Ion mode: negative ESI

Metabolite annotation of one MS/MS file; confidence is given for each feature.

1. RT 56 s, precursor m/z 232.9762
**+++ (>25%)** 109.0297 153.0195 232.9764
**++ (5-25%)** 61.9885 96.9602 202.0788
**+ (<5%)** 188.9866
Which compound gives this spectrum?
Composition C7H5O7S-; not identified further. Class: Organic sulfuric acids and derivatives. (p = 0.96).
Peak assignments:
- 96.9602 HO4S- (loss of C7H4O3)
- 109.0297 C6H5O2- (loss of CO5S)
- 153.0195 C7H5O4- (loss of SO3)
- 232.9764 precursor

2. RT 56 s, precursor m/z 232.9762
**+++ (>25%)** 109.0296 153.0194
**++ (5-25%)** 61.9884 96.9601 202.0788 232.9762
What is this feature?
Composition C7H5O7S-; not identified further. Class: Organic sulfuric acids and derivatives. (p = 0.96).
Peak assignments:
- 96.9601 HO4S- (loss of C7H4O3)
- 109.0296 C6H5O2- (loss of CO5S)
- 153.0194 C7H5O4- (loss of SO3)
- 232.9762 precursor

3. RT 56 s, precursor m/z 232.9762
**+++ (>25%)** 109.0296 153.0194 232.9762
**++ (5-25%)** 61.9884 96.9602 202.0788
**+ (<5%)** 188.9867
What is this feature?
Composition C7H5O7S-; not identified further. Class: Organic sulfuric acids and derivatives. (p = 0.96).
Peak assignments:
- 96.9602 HO4S- (loss of C7H4O3)
- 109.0296 C6H5O2- (loss of CO5S)
- 153.0194 C7H5O4- (loss of SO3)
- 232.9762 precursor

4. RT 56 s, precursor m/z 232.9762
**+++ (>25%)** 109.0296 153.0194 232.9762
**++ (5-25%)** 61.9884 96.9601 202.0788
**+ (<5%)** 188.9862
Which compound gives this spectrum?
Composition C7H5O7S-; not identified further. Class: Organic sulfuric acids and derivatives. (p = 0.96).
Peak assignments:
- 96.9601 HO4S- (loss of C7H4O3)
- 109.0296 C6H5O2- (loss of CO5S)
- 153.0194 C7H5O4- (loss of SO3)
- 232.9762 precursor

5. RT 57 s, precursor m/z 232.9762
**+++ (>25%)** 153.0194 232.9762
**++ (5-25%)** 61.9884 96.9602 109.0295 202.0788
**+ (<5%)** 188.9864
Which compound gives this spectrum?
Composition C7H5O7S-; not identified further. Class: Organic sulfuric acids and derivatives. (p = 1.00).
Peak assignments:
- 96.9602 HO4S- (loss of C7H4O3)
- 109.0295 C6H5O2- (loss of CO5S)
- 153.0194 C7H5O4- (loss of SO3)
- 188.9864 C6H5O5S- (loss of CO2)
- 232.9762 precursor

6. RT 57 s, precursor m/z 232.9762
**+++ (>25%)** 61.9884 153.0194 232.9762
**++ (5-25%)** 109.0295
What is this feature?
Composition C7H5O7S-; not identified further. Class: Organic sulfuric acids and derivatives. (p = 1.00).
Peak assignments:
- 109.0295 C6H5O2- (loss of CO5S)
- 153.0194 C7H5O4- (loss of SO3)
- 232.9762 precursor

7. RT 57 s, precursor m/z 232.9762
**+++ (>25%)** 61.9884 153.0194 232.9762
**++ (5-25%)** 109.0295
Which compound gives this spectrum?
Composition C7H5O7S-; not identified further. Class: Organic sulfuric acids and derivatives. (p = 1.00).
Peak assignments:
- 109.0295 C6H5O2- (loss of CO5S)
- 153.0194 C7H5O4- (loss of SO3)
- 232.9762 precursor

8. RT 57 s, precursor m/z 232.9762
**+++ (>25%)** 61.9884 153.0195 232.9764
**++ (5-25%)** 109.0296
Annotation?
Composition C7H5O7S-; not identified further. Class: Organic sulfuric acids and derivatives. (p = 1.00).
Peak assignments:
- 109.0296 C6H5O2- (loss of CO5S)
- 153.0195 C7H5O4- (loss of SO3)
- 232.9764 precursor

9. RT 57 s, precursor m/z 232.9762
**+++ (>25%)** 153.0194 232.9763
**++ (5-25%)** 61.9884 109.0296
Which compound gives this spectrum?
Composition C7H5O7S-; not identified further. Class: Organic sulfuric acids and derivatives. (p = 1.00).
Peak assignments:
- 109.0296 C6H5O2- (loss of CO5S)
- 153.0194 C7H5O4- (loss of SO3)
- 232.9763 precursor

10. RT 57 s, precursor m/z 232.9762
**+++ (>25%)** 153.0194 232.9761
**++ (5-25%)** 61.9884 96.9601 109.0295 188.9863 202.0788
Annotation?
Composition C7H5O7S-; not identified further. Class: Organic sulfuric acids and derivatives. (p = 1.00).
Peak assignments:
- 96.9601 HO4S- (loss of C7H4O3)
- 109.0295 C6H5O2- (loss of CO5S)
- 153.0194 C7H5O4- (loss of SO3)
- 188.9863 C6H5O5S- (loss of CO2)
- 232.9761 precursor

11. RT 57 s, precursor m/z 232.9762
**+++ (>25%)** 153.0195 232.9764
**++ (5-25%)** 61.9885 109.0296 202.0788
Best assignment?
Composition C7H5O7S-; not identified further. Class: Organic sulfuric acids and derivatives. (p = 1.00).
Peak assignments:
- 109.0296 C6H5O2- (loss of CO5S)
- 153.0195 C7H5O4- (loss of SO3)
- 232.9764 precursor

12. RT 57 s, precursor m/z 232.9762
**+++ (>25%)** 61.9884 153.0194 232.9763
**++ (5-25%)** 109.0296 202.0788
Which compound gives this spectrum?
Composition C7H5O7S-; not identified further. Class: Organic sulfuric acids and derivatives. (p = 1.00).
Peak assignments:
- 109.0296 C6H5O2- (loss of CO5S)
- 153.0194 C7H5O4- (loss of SO3)
- 232.9763 precursor

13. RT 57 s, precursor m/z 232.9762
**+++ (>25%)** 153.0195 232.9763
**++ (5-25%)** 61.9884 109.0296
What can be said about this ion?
Composition C7H5O7S-; not identified further. Class: Organic sulfuric acids and derivatives. (p = 1.00).
Peak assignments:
- 109.0296 C6H5O2- (loss of CO5S)
- 153.0195 C7H5O4- (loss of SO3)
- 232.9763 precursor

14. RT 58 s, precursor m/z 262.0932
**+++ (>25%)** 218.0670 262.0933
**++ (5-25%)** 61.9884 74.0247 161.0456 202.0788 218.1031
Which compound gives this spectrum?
Ion formula probably C10H16NO7-. (p = 0.56).
Peak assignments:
- 74.0247 C2H4NO2- (loss of C8H12O5)
- 161.0456 C6H9O5- (loss of C4H7NO2)
- 218.0670 C8H12NO6- (loss of C2H4O)
- 218.1031 C9H16NO5- (loss of CO2)
- 262.0933 precursor

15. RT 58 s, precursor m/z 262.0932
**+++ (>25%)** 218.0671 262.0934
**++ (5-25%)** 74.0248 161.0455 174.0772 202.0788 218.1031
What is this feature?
Ion formula probably C10H16NO7-. (p = 0.56).
Peak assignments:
- 74.0248 C2H4NO2- (loss of C8H12O5)
- 161.0455 C6H9O5- (loss of C4H7NO2)
- 174.0772 C7H12NO4- (loss of C3H4O3)
- 218.0671 C8H12NO6- (loss of C2H4O)
- 218.1031 C9H16NO5- (loss of CO2)
- 262.0934 precursor
Candidates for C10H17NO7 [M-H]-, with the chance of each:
- CC(O)C(NC(CCCC(=O)O)C(=O)O)C(=O)O: 32%
- something else: 68%

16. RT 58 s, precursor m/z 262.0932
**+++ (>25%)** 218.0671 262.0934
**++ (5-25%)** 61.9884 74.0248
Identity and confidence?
Composition C10H16NO7-; not identified further. (p = 0.95).
Peak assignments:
- 74.0248 C2H4NO2- (loss of C8H12O5)
- 218.0671 C8H12NO6- (loss of C2H4O)
- 262.0934 precursor

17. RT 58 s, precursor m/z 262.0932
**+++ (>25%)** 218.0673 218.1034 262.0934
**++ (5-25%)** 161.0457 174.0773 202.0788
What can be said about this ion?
Ion formula probably C10H16NO7-. (p = 0.56).
Peak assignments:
- 161.0457 C6H9O5- (loss of C4H7NO2)
- 174.0773 C7H12NO4- (loss of C3H4O3)
- 218.0673 C8H12NO6- (loss of C2H4O)
- 218.1034 C9H16NO5- (loss of CO2)
- 262.0934 precursor
Candidates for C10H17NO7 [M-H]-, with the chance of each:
- CC(O)C(NC(CCCC(=O)O)C(=O)O)C(=O)O: 32%
- something else: 68%

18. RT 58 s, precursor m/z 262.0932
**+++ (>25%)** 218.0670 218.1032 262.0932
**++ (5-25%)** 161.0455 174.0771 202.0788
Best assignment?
Ion formula probably C10H16NO7-. (p = 0.56).
Peak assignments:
- 161.0455 C6H9O5- (loss of C4H7NO2)
- 174.0771 C7H12NO4- (loss of C3H4O3)
- 218.0670 C8H12NO6- (loss of C2H4O)
- 218.1032 C9H16NO5- (loss of CO2)
- 262.0932 precursor
Candidates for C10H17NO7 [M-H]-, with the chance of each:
- CC(O)C(NC(CCCC(=O)O)C(=O)O)C(=O)O: 32%
- something else: 68%

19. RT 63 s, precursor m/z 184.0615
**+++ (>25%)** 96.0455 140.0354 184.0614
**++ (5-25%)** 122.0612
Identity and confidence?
C8H10NO4-; most likely C8H11NO4 as [M-H]-. No structure assigned. (p = 0.95).
Peak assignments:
- 96.0455 C5H6NO- (loss of C3H4O3)
- 122.0612 C7H8NO- (loss of CH2O3)
- 140.0354 C6H6NO3- (loss of C2H4O)
- 184.0614 precursor

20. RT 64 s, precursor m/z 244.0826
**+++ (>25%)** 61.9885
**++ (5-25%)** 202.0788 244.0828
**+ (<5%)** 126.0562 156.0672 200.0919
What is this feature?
Composition C10H14NO6-; not identified further. (p = 0.99).
Peak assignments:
- 200.0919 C9H14NO4- (loss of CO2)
- 244.0828 precursor
